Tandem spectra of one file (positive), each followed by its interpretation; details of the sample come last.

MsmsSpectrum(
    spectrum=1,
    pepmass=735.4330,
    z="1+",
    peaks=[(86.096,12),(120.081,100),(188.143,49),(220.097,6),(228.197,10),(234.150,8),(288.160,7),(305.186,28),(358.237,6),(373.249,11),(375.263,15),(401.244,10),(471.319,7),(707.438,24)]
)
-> Likely formula C41H58N4O8 ([M+H]+, ion C41H59N4O8+). Class: Peptidomimetics. Estimated probability 0.96. Retention time: 6.6 min.
Peak assignments: 707.438 C40H59N4O7+ (CO lost); 471.319 C23H43N4O6+; 401.244 C23H33N2O4+; 375.263 C22H35N2O3+; 373.249 C22H33N2O3+; 358.237 C22H32NO3+; 305.186 C17H25N2O3+; 288.160 C17H22NO3+; 234.150 C14H20NO2+; 228.197 C13H26NO2+; 220.097 C12H14NO3+; 188.143 C13H18N+; 120.081 C8H10N+; 86.096 C5H12N+

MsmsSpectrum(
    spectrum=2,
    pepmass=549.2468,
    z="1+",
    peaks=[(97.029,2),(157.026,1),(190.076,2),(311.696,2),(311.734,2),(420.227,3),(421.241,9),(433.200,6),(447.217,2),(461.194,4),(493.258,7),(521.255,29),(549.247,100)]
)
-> No annotation. Retention time: 6.7 min.

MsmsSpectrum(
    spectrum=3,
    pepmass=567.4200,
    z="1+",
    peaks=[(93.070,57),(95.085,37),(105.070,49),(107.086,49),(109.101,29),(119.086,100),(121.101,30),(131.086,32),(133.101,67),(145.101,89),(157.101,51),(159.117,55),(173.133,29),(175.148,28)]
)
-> Ion formula C40H55O2+; adduct and structure open. Class: Prenol lipids. Estimated probability 1.00. Retention time: 6.9 min.
Peak assignments: 175.148 C13H19+; 173.133 C13H17+; 159.117 C12H15+; 157.101 C12H13+; 145.101 C11H13+; 133.101 C10H13+; 131.086 C10H11+; 121.101 C9H13+; 119.086 C9H11+; 109.101 C8H13+; 107.086 C8H11+; 105.070 C8H9+; 95.085 C7H11+; 93.070 C7H9+

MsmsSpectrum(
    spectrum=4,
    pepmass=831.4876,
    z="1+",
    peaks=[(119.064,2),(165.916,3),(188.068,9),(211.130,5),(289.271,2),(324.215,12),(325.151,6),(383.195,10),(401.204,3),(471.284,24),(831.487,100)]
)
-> No annotation. Retention time: 6.9 min.

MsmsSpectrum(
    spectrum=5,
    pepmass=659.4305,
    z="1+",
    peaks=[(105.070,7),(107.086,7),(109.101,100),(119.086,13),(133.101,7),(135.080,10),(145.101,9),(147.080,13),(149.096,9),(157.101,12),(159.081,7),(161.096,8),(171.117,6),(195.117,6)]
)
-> Neutral formula C42H58O6 ([M+H]+); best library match Fucoxanthin, SMILES CC(=O)OC1CC(C)(C)C(=C=CC(C)=CC=CC(C)=CC=CC=C(C)C=CC=C(C)C(=O)CC23OC2(C)CC(O)CC3(C)C)C(C)(O)C1. Belongs to Lipids and lipid-like molecules / Prenol lipids. Retention time: 7.0 min.
Peak assignments: 195.117 C15H15+; 171.117 C13H15+; 161.096 C11H13O+; 159.081 C11H11O+; 157.101 C12H13+; 149.096 C10H13O+; 147.080 C10H11O+; 145.101 C11H13+; 135.080 C9H11O+; 133.101 C10H13+; 119.086 C9H11+; 109.101 C8H13+; 107.086 C8H11+; 105.070 C8H9+

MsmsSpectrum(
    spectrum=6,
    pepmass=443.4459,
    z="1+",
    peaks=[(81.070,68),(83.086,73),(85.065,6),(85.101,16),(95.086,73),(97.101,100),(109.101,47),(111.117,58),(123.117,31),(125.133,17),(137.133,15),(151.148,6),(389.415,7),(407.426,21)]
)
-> Likely formula C28H58O3 ([M+H]+, ion C28H59O3+). Class: Fatty Acyls. Estimated probability 0.99. Retention time: 7.2 min.
Peak assignments: 407.426 C28H55O+ (2 H2O lost); 389.415 C28H53+ (3 H2O lost); 151.148 C11H19+; 137.133 C10H17+; 125.133 C9H17+; 123.117 C9H15+; 111.117 C8H15+; 109.101 C8H13+; 97.101 C7H13+; 95.086 C7H11+; 85.101 C6H13+; 85.065 C5H9O+; 83.086 C6H11+; 81.070 C6H9+
Structure candidates for C28H58O3 [M+H]+, most likely first: octacosane-1,10,28-triol, OCCCCCCCCCCCCCCCCCCC(O)CCCCCCCCCO: 17%; octacosane-1,3,27-triol, CC(O)CCCCCCCCCCCCCCCCCCCCCCCC(O)CCO: 6%; none of these: 77%

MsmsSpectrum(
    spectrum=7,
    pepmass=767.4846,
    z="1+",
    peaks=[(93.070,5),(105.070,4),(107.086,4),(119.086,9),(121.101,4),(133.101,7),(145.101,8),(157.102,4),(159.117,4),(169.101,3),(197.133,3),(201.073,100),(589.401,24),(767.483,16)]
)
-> Likely formula C47H68O7 ([M+Na]+, ion C47H68NaO7+). Class: Prenol lipids. Estimated probability 0.93. Retention time: 7.6 min.
Peak assignments: 767.483 C47H68NaO7+ (precursor); 589.401 C40H54NaO2+; 201.073 C7H14NaO5+; 159.117 C12H15+; 157.102 C12H13+; 145.101 C11H13+; 133.101 C10H13+; 119.086 C9H11+; 105.070 C8H9+; 93.070 C7H9+

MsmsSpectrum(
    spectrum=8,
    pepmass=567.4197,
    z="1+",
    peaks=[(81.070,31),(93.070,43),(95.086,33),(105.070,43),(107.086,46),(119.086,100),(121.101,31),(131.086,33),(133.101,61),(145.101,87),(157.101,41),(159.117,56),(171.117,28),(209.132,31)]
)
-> Ion formula C40H55O2+; adduct and structure open. Class: Prenol lipids. Estimated probability 1.00. Retention time: 7.6 min.
Peak assignments: 209.132 C16H17+; 171.117 C13H15+; 159.117 C12H15+; 157.101 C12H13+; 145.101 C11H13+; 133.101 C10H13+; 131.086 C10H11+; 121.101 C9H13+; 119.086 C9H11+; 107.086 C8H11+; 105.070 C8H9+; 95.086 C7H11+; 93.070 C7H9+; 81.070 C6H9+

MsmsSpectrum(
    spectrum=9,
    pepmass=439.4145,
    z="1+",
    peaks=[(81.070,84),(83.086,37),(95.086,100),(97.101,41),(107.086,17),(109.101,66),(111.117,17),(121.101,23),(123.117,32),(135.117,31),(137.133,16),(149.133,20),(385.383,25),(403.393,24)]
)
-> Ion formula C28H55O3+; adduct and structure open. Estimated probability 1.00. Retention time: 7.6 min.
Peak assignments: 403.393 C28H51O+ (2 H2O lost); 385.383 C28H49+ (3 H2O lost); 149.133 C11H17+; 137.133 C10H17+; 135.117 C10H15+; 123.117 C9H15+; 121.101 C9H13+; 111.117 C8H15+; 109.101 C8H13+; 107.086 C8H11+; 97.101 C7H13+; 95.086 C7H11+; 83.086 C6H11+; 81.070 C6H9+

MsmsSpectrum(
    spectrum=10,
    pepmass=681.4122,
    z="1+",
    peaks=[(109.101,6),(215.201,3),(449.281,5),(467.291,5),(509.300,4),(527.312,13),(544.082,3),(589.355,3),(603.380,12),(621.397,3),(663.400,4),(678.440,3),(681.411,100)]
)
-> Likely formula C42H58O6 ([M+Na]+, ion C42H58NaO6+). Class: Prenol lipids. Estimated probability 0.98. Retention time: 7.6 min.
Peak assignments: 681.411 C42H58NaO6+ (precursor); 663.400 C42H56NaO5+ (H2O lost); 621.397 C42H53O4+ (H5NaO2 lost); 589.355 C37H49O6+ (C5H9Na lost); 509.300 C33H42NaO3+; 467.291 C31H40NaO2+; 449.281 C31H38NaO+; 215.201 C13H27O2+; 109.101 C8H13+
Structure candidates for C42H58O6 [M+Na]+, most likely first: Fucoxanthin, CC(=O)OC1CC(C)(C)C(=C=CC(C)=CC=CC(C)=CC=CC=C(C)C=CC=C(C)C(=O)CC23OC2(C)CC(O)CC3(C)C)C(C)(O)C1: 30%; none of these: 70%

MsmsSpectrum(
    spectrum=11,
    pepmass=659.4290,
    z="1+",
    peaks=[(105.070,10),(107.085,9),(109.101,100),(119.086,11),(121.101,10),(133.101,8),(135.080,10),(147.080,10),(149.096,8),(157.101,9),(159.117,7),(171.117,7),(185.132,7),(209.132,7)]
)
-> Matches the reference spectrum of Fucoxanthin. Formula C42H58O6, ion [M+H]+, structure C(C=CC(C)=CC=CC=C(C)C=CC=C(C)C=C=C1C(C)(C)CC(OC(C)=O)CC1(C)O)=C(C)C(=O)CC12OC1(C)CC(O)CC2(C)C. Compound class: Lipids and lipid-like molecules / Prenol lipids. Retention time: 7.7 min.
Peak assignments: 209.132 C16H17+; 185.132 C14H17+; 171.117 C13H15+; 159.117 C12H15+; 157.101 C12H13+; 149.096 C10H13O+; 147.080 C10H11O+; 135.080 C9H11O+; 133.101 C10H13+; 121.101 C9H13+; 119.086 C9H11+; 109.101 C8H13+; 107.085 C8H11+; 105.070 C8H9+

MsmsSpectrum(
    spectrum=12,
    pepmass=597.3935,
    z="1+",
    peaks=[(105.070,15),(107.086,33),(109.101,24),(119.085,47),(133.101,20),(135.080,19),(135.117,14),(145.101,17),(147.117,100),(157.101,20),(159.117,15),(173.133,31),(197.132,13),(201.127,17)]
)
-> Ion formula C40H53O4+; adduct and structure open. Class: Prenol lipids. Estimated probability 1.00. Retention time: 8.1 min.
Peak assignments: 201.127 C14H17O+; 197.132 C15H17+; 173.133 C13H17+; 159.117 C12H15+; 157.101 C12H13+; 147.117 C11H15+; 145.101 C11H13+; 135.117 C10H15+; 135.080 C9H11O+; 133.101 C10H13+; 119.085 C9H11+; 109.101 C8H13+; 107.086 C8H11+; 105.070 C8H9+

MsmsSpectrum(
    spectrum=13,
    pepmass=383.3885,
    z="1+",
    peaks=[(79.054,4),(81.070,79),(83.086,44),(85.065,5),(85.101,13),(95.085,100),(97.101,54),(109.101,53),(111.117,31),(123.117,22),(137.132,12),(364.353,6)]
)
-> Ion formula C25H51O2+; adduct and structure open. Estimated probability 0.99. Retention time: 8.5 min.
Peak assignments: 137.132 C10H17+; 123.117 C9H15+; 111.117 C8H15+; 109.101 C8H13+; 97.101 C7H13+; 95.085 C7H11+; 85.101 C6H13+; 85.065 C5H9O+; 83.086 C6H11+; 81.070 C6H9+; 79.054 C6H7+

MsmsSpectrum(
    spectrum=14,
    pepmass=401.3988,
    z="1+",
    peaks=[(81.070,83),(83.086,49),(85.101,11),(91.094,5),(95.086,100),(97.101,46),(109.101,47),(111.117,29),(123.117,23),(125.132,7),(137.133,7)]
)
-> Likely formula C25H52O3 ([M+H]+, ion C25H53O3+). Class: Fatty Acyls. Estimated probability 0.98. Retention time: 8.6 min.
Peak assignments: 137.133 C10H17+; 125.132 C9H17+; 123.117 C9H15+; 111.117 C8H15+; 109.101 C8H13+; 97.101 C7H13+; 95.086 C7H11+; 85.101 C6H13+; 83.086 C6H11+; 81.070 C6H9+

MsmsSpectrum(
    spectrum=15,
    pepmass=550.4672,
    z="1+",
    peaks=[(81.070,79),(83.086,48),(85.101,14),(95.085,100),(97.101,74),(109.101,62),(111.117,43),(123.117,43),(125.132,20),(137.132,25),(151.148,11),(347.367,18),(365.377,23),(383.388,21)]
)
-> Likely formula C30H60O7 ([M+NH4]+, ion C30H64NO7+). Class: Fatty Acyls. Estimated probability 0.97. Retention time: 8.6 min.
Peak assignments: 383.388 C25H51O2+; 151.148 C11H19+; 137.132 C10H17+; 125.132 C9H17+; 123.117 C9H15+; 111.117 C8H15+; 109.101 C8H13+; 97.101 C7H13+; 95.085 C7H11+; 85.101 C6H13+; 83.086 C6H11+; 81.070 C6H9+

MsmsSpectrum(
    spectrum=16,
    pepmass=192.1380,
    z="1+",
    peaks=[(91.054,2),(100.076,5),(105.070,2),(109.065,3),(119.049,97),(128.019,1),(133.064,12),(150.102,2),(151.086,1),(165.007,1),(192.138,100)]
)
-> Putatively DEET (C12H17NO, [M+H]+): C(=O)(c1cccc(C)c1)N(CC)CC Stereochemistry is not determined. Belongs to Benzene and substituted derivatives. Retention time: 8.6 min.
Peak assignments: 192.138 C12H18NO+ (precursor); 133.064 C9H9O+ (C3H9N lost); 119.049 C8H7O+ (C4H11N lost); 109.065 C7H9O+ (C5H9N lost); 105.070 C8H9+ (C4H9NO lost); 100.076 C5H10NO+ (C7H8 lost); 91.054 C7H7+

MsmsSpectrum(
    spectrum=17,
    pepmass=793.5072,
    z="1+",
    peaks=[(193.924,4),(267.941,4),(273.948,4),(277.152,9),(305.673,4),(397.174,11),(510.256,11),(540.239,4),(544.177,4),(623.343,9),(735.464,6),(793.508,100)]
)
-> Unknown. Retention time: 8.9 min.

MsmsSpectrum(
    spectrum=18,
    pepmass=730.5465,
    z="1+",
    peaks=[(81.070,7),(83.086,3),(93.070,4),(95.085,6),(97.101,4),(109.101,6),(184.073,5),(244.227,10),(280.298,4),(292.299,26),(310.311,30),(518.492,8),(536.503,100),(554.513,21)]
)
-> Likely formula C40H75NO10 ([M+H]+, ion C40H76NO10+). Class: Sphingolipids. Estimated probability 0.98. Retention time: 8.9 min.
Peak assignments: 554.513 C34H68NO4+; 536.503 C34H66NO3+; 518.492 C34H64NO2+; 310.311 C20H40NO+; 292.299 C20H38N+; 244.227 C14H30NO2+; 109.101 C8H13+; 95.085 C7H11+; 81.070 C6H9+
Structure candidates for C40H75NO10 [M+H]+, most likely first: CCCCCCC=CCCCCCCCCCC(O)C(COC1OC(C(=O)O)C(O)C(O)C1O)NC(=O)C(O)CCCCCCCCCCCC: 45%; none of these: 55%

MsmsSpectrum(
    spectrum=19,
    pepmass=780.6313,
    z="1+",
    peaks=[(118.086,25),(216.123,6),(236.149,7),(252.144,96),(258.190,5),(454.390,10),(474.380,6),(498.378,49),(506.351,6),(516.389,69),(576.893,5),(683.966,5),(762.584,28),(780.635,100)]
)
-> No confident match or formula. Retention time: 9.0 min.

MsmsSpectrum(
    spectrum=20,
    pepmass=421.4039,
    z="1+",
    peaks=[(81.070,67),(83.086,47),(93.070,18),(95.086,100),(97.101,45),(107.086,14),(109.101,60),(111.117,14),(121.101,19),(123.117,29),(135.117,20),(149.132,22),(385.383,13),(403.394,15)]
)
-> Ion formula C28H53O2+; adduct and structure open. Estimated probability 0.99. Retention time: 9.0 min.
Peak assignments: 403.394 C28H51O+ (H2O lost); 385.383 C28H49+ (2 H2O lost); 149.132 C11H17+; 135.117 C10H15+; 123.117 C9H15+; 121.101 C9H13+; 111.117 C8H15+; 109.101 C8H13+; 107.086 C8H11+; 97.101 C7H13+; 95.086 C7H11+; 93.070 C7H9+; 83.086 C6H11+; 81.070 C6H9+

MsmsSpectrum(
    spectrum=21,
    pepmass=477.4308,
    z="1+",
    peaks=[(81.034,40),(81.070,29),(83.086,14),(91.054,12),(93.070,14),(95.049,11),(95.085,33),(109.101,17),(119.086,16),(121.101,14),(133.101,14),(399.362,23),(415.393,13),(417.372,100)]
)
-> Likely formula C31H56O3 ([M+H]+, ion C31H57O3+). Estimated probability 0.77. Retention time: 9.0 min.
Peak assignments: 417.372 C28H49O2+ (C3H8O lost); 415.393 C29H51O+ (C2H6O2 lost); 399.362 C28H47O+ (C3H10O2 lost); 133.101 C10H13+; 121.101 C9H13+; 119.086 C9H11+; 109.101 C8H13+; 95.085 C7H11+; 95.049 C6H7O+; 93.070 C7H9+; 91.054 C7H7+; 83.086 C6H11+; 81.070 C6H9+; 81.034 C5H5O+

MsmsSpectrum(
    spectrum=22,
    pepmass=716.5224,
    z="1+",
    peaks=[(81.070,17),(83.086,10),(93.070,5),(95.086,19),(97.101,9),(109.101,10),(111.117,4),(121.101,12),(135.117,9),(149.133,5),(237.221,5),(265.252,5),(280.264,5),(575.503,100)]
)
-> Level 3: PE 34:2 | C39H74NO8P | [M+H]+. Sum composition; the individual chains are not resolved. Retention time: 9.0 min.
Peak assignments: 575.503 C37H67O4+; 280.264 C18H34NO+; 265.252 C18H33O+; 237.221 C16H29O+; 149.133 C11H17+; 135.117 C10H15+; 121.101 C9H13+; 109.101 C8H13+; 97.101 C7H13+; 95.086 C7H11+; 93.070 C7H9+; 83.086 C6H11+; 81.070 C6H9+

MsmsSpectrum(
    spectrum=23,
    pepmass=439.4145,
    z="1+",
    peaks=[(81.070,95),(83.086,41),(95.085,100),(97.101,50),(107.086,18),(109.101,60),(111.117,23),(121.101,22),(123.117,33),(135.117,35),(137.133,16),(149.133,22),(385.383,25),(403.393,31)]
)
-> Ion formula C28H55O3+; adduct and structure open. Estimated probability 1.00. Retention time: 9.1 min.
Peak assignments: 403.393 C28H51O+ (2 H2O lost); 385.383 C28H49+ (3 H2O lost); 149.133 C11H17+; 137.133 C10H17+; 135.117 C10H15+; 123.117 C9H15+; 121.101 C9H13+; 111.117 C8H15+; 109.101 C8H13+; 107.086 C8H11+; 97.101 C7H13+; 95.085 C7H11+; 83.086 C6H11+; 81.070 C6H9+

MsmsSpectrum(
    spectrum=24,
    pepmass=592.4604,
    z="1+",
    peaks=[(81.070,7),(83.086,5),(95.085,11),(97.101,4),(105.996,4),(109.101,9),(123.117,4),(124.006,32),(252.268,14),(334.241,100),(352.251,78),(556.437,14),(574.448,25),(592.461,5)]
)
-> Likely formula C32H65NO6S ([M+H]+, ion C32H66NO6S+). Class: Fatty Acyls. Estimated probability 0.95. Retention time: 9.1 min.
Peak assignments: 592.461 C32H66NO6S+ (precursor); 574.448 C32H64NO5S+ (H2O lost); 556.437 C32H62NO4S+ (2 H2O lost); 352.251 C17H38NO4S+; 334.241 C17H36NO3S+; 252.268 C17H34N+; 124.006 C2H6NO3S+; 123.117 C9H15+; 109.101 C8H13+; 97.101 C7H13+; 95.085 C7H11+; 83.086 C6H11+; 81.070 C6H9+
Structure candidates for C32H65NO6S [M+H]+, most likely first: CC(C)CCCCCCCCCCCC(O)C(CS(=O)(=O)O)NC(=O)C(O)CCCCCCCCCCC(C)C: 19%; CCCCCCCCCCCCCCC(O)C(CS(=O)(=O)O)NC(=O)C(O)CCCCCCCCCCCCC: 3%; none of these: 78%

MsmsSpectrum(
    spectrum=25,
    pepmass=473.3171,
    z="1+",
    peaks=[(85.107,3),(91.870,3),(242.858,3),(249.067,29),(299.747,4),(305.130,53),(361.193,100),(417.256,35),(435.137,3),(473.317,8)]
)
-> Likely formula C29H45O3P ([M+H]+, ion C29H46O3P+). Class: Benzene and substituted derivatives. Estimated probability 0.92. Retention time: 9.1 min.
Peak assignments: 473.317 C29H46O3P+ (precursor); 417.256 C25H38O3P+ (C4H8 lost); 361.193 C21H30O3P+; 305.130 C17H22O3P+; 249.067 C13H14O3P+
Structure candidates for C29H45O3P [M+H]+, most likely first: CC(C)(C)c1ccc(OP(C)(=O)Oc2ccc(C(C)(C)C)cc2C(C)(C)C)c(C(C)(C)C)c1: 25%; bis(2,4-ditert-butylphenyl) methyl phosphite, COP(Oc1ccc(C(C)(C)C)cc1C(C)(C)C)Oc1ccc(C(C)(C)C)cc1C(C)(C)C: 14%; Cc1cc(C(C)(C)C)c(OP(O)Oc2ccc(C(C)(C)C)cc2C(C)(C)C)c(C(C)(C)C)c1: 11%; none of these: 50%

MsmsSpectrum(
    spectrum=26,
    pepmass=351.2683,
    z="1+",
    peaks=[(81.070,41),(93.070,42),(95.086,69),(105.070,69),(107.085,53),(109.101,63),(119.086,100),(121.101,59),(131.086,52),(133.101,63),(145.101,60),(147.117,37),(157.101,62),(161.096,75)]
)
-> Ion formula C25H35O+; adduct and structure open. Class: Prenol lipids. Estimated probability 1.00. Retention time: 9.1 min.
Peak assignments: 161.096 C11H13O+; 157.101 C12H13+; 147.117 C11H15+; 145.101 C11H13+; 133.101 C10H13+; 131.086 C10H11+; 121.101 C9H13+; 119.086 C9H11+; 109.101 C8H13+; 107.085 C8H11+; 105.070 C8H9+; 95.086 C7H11+; 93.070 C7H9+; 81.070 C6H9+

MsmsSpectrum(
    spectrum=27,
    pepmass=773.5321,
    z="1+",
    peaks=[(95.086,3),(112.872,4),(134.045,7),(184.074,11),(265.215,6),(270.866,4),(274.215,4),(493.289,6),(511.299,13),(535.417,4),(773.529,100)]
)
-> Not annotated. Retention time: 9.1 min.

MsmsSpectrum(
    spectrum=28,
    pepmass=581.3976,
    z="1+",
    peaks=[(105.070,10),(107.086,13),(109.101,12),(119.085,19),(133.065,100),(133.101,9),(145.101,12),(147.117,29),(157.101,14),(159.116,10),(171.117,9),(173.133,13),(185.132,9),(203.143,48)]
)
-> Ion formula C40H53O3+; adduct and structure open. Class: Prenol lipids. Estimated probability 0.96. Retention time: 9.1 min.
Peak assignments: 203.143 C14H19O+; 185.132 C14H17+; 173.133 C13H17+; 171.117 C13H15+; 159.116 C12H15+; 157.101 C12H13+; 147.117 C11H15+; 145.101 C11H13+; 133.101 C10H13+; 133.065 C9H9O+; 119.085 C9H11+; 109.101 C8H13+; 107.086 C8H11+; 105.070 C8H9+

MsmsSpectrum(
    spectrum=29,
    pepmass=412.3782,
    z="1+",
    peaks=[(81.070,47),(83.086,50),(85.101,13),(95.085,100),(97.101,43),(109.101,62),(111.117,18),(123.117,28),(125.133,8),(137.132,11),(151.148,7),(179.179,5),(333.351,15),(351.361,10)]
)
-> Ion formula C25H50NO3+; adduct and structure open. Class: Fatty Acyls. Estimated probability 1.00. Retention time: 9.1 min.
Peak assignments: 351.361 C24H47O+ (CH3NO2 lost); 333.351 C24H45+ (CH5NO3 lost); 179.179 C13H23+; 151.148 C11H19+; 137.132 C10H17+; 125.133 C9H17+; 123.117 C9H15+; 111.117 C8H15+; 109.101 C8H13+; 97.101 C7H13+; 95.085 C7H11+; 85.101 C6H13+; 83.086 C6H11+; 81.070 C6H9+

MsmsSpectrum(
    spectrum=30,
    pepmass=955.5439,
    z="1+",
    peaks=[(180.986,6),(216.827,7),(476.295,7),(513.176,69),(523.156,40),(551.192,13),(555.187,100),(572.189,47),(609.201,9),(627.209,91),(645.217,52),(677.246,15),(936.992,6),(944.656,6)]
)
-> Not annotated. Retention time: 9.3 min.

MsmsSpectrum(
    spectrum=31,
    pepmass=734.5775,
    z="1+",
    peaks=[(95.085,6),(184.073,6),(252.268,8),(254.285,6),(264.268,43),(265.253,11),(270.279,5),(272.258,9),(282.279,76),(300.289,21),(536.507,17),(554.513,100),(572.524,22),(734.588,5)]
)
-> Likely formula C40H79NO10 ([M+H]+, ion C40H80NO10+). Class: Sphingolipids. Estimated probability 0.98. Retention time: 9.3 min.
Peak assignments: 572.524 C34H70NO5+; 554.513 C34H68NO4+; 300.289 C18H38NO2+; 282.279 C18H36NO+; 272.258 C16H34NO2+; 270.279 C17H36NO+; 265.253 C18H33O+; 264.268 C18H34N+; 254.285 C17H36N+; 252.268 C17H34N+; 95.085 C7H11+

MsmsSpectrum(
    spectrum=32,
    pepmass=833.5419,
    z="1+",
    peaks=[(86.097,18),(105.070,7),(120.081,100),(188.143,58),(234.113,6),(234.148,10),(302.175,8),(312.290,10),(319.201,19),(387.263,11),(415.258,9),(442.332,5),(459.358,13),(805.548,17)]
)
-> Likely formula C48H72N4O8 ([M+H]+, ion C48H73N4O8+). Class: Peptidomimetics. Estimated probability 0.97. Retention time: 9.4 min.
Peak assignments: 805.548 C47H73N4O7+ (CO lost); 459.358 C28H47N2O3+; 442.332 C28H44NO3+; 415.258 C24H35N2O4+; 387.263 C23H35N2O3+; 319.201 C18H27N2O3+; 312.290 C19H38NO2+; 302.175 C18H24NO3+; 234.148 C14H20NO2+; 234.113 C13H16NO3+; 188.143 C13H18N+; 120.081 C8H10N+; 105.070 C8H9+; 86.097 C5H12N+

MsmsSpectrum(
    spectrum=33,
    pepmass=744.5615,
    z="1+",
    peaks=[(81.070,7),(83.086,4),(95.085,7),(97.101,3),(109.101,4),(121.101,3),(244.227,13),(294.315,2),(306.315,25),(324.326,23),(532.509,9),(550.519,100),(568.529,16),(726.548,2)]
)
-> Likely formula C41H77NO10 ([M+H]+, ion C41H78NO10+). Class: Sphingolipids. Estimated probability 0.94. Retention time: 9.5 min.
Peak assignments: 568.529 C35H70NO4+; 550.519 C35H68NO3+; 532.509 C35H66NO2+; 324.326 C21H42NO+; 306.315 C21H40N+; 244.227 C14H30NO2+; 95.085 C7H11+; 83.086 C6H11+; 81.070 C6H9+
Structure candidates for C41H77NO10 [M+H]+, most likely first: CCCCCCCCCCCCC(O)C(=O)NC(COC1OC(C(=O)O)C(O)C(O)C1O)C(O)CCCCCCCCCC1CC1CCCCCC: 50%; none of these: 50%

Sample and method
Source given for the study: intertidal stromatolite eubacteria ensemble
Mass spectrometer: Q Exactive
Study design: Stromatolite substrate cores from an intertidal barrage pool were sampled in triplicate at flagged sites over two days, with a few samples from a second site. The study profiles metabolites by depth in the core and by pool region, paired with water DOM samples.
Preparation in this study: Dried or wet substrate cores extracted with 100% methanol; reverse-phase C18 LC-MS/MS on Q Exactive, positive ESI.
Material: stromatolite substrate core
Method: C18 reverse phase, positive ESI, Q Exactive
Extract: methanol (100%)
Setting: Middle of pool
Time: day 2
Core depth: bottom
Project: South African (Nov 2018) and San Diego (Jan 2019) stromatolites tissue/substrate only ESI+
